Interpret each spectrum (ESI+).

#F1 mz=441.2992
81.0683:6.6 = C6H9+
95.0841:6.2 = C7H11+
137.0580:29.4 = C8H9O2+
147.0797:6.5 = C10H11O+
161.0572:6.5
175.0740:100.0 = C11H11O2+
176.0764:8.7
177.0885:6.2 = C11H13O2+
187.0748:8.3 = C12H11O2+
189.0894:16.5 = C12H13O2+
201.0897:6.8 = C13H13O2+
209.1308:6.2 = C16H17+
227.1408:6.8 = C16H19O+
243.1359:12.0 = C16H19O2+
ID: Best ion formula, uncertain: C28H41O4+. Confidence 0.80. Retention time: 4.4 min.

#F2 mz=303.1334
93.0565:16.8 = C6H7N+•
95.0487:15.5 = C6H7O+
105.0419:16.6
122.0344:62.9 = C7H6O2+•
124.0731:25.2
135.0549:16.6 = C7H7N2O+
136.0384:34.9 = C7H6NO2+
138.0534:14.4 = C7H8NO2+
150.0542:96.7 = C8H8NO2+
151.0614:89.9 = C8H9NO2+•
152.0688:57.5 = C8H10NO2+
166.0851:20.4 = C9H12NO2+
288.1078:16.2 = C15H16N2O4+•
303.1341:100.0 = C16H19N2O4+ precursor
ID: Composition C16H19N2O4+; not identified further. Confidence 0.99. Retention time: 4.5 min.

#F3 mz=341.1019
201.0557:3.7
217.9878:10.5
229.0509:11.0
253.0511:4.9
257.0434:86.3 = C14H9O5+ (loss of C5H8O)
258.0484:11.5
271.0586:36.9 = C15H11O5+ (loss of C4H6O)
272.0607:4.8
298.0812:5.6
313.1063:99.2 = C18H17O5+ (loss of CO)
314.1082:17.5
326.0781:100.0 = C18H14O6+•
327.0818:25.3
341.1009:49.2 = C19H17O6+ precursor
ID: Composition C19H17O6+; not identified further. Confidence 1.00. Retention time: 4.6 min.

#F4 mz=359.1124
121.0630:5.8 = C8H9O+
163.0752:3.7
229.0475:5.0 = C13H9O4+
257.0437:49.8 = C14H9O5+
258.0480:8.4
271.0590:14.7 = C15H11O5+ (loss of C4H8O2)
308.0675:6.0
313.1068:100.0 = C18H17O5+ (loss of CH2O2)
314.1087:16.5
323.0889:4.2 = C19H15O5+ (loss of 2 H2O)
326.0773:69.3 = C18H14O6+•
327.0826:22.9
341.1010:48.3 = C19H17O6+ (loss of H2O)
342.1049:11.3
ID: Likely formula C19H18O7 ([M+H]+, ion C19H19O7+). Confidence 0.99. Retention time: 4.6 min.

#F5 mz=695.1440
109.0271:11.8 = C6H5O2+
151.0377:100.0 = C8H7O3+
209.0439:43.8 = C10H9O5+
301.0704:33.4
303.0315:21.3
317.0652:23.2
331.0279:49.4 = C12H11O11+
332.0307:12.3
479.0410:10.7
481.0590:20.3
507.0370:32.6 = C25H15O10S+
508.0397:10.2
539.0648:21.5
631.0929:27.0
ID: Likely formula C34H30O14S ([M+H]+, ion C34H31O14S+). Confidence 0.99. Retention time: 4.7 min.
Chance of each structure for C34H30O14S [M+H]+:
Polluxochrin, COC(=O)c1c(Sc2c(O)cc(OC)c(C(=O)c3c(O)cc(C)cc3O)c2C(=O)OC)c(O)cc(OC)c1C(=O)c1c(O)cc(C)cc1O, p=30%
COC(=O)c1c(Sc2c(O)cc(OC)c(C(=O)c3c(O)cc(C)cc3O)c2C(=O)OC)c(OC)cc(O)c1C(=O)c1c(O)cc(C)cc1O (in silico), p=3%
other, p=67%

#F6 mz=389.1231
263.0558:10.4
275.0556:15.8
276.0247:24.1 = C13H8O7+•
291.0496:100.0 = C14H11O7+ (loss of C6H10O)
292.0532:17.2
301.0357:12.1
306.0367:25.4 = C14H10O8+•
319.0445:36.7 = C15H11O8+ (loss of C5H10)
321.0596:52.5 = C15H13O8+ (loss of C5H8)
322.0621:9.7
343.1179:44.7
344.1204:9.6
371.1137:19.1
389.1238:48.9 = C20H21O8+ precursor
ID: Likely formula C20H20O8 ([M+H]+, ion C20H21O8+). Confidence 0.99. Retention time: 4.7 min.
Chance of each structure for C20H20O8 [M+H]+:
peniciherqueinone, COc1c(O)c2c3c(c1O)C(=O)C1(O)C(=C3C(C)=C(O)C2=O)OC(C)C1(C)C, p=30%
COc1c(O)c2c3c(c1O)C(=O)C1(O)OC(C)C(C)(C)C1=C3C(C)=C(O)C2=O, p=8%
other, p=62%

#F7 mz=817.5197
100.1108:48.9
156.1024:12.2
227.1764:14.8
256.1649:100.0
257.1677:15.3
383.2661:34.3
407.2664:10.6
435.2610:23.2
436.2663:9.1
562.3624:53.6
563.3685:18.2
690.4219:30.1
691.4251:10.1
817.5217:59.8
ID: No annotation. Retention time: 4.7 min.

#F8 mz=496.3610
97.0631:6.7 = C6H9O+
109.0621:6.4
123.0396:11.3
135.0751:4.5
137.0544:6.3
181.0829:8.1
197.0760:5.8
221.1141:4.8 = C13H17O3+
236.1481:100.0 = C10H22NO5+
237.1061:5.1
237.1477:10.5 = C14H21O3+
267.1171:5.6
479.3652:4.3
496.3607:29.7 = C28H50NO6+ precursor
ID: Lipid: LDGTS 18:3 (C28H49NO6, [M+H]+). Retention time: 4.8 min.

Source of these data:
Source: Pseudonectria foliicola
Mass spectrometer: impact HD
Preparation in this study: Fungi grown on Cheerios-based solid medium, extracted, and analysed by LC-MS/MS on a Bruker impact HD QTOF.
Study design: Diverse fungal isolates were grown on a Cheerios-based medium and their extracts profiled by LC-MS/MS for GNPS molecular networking. Runs include fungal samples, medium controls, blanks and pooled QC.
This injection: medium: Cheerios-based medium; material: fungal culture extract
Dataset: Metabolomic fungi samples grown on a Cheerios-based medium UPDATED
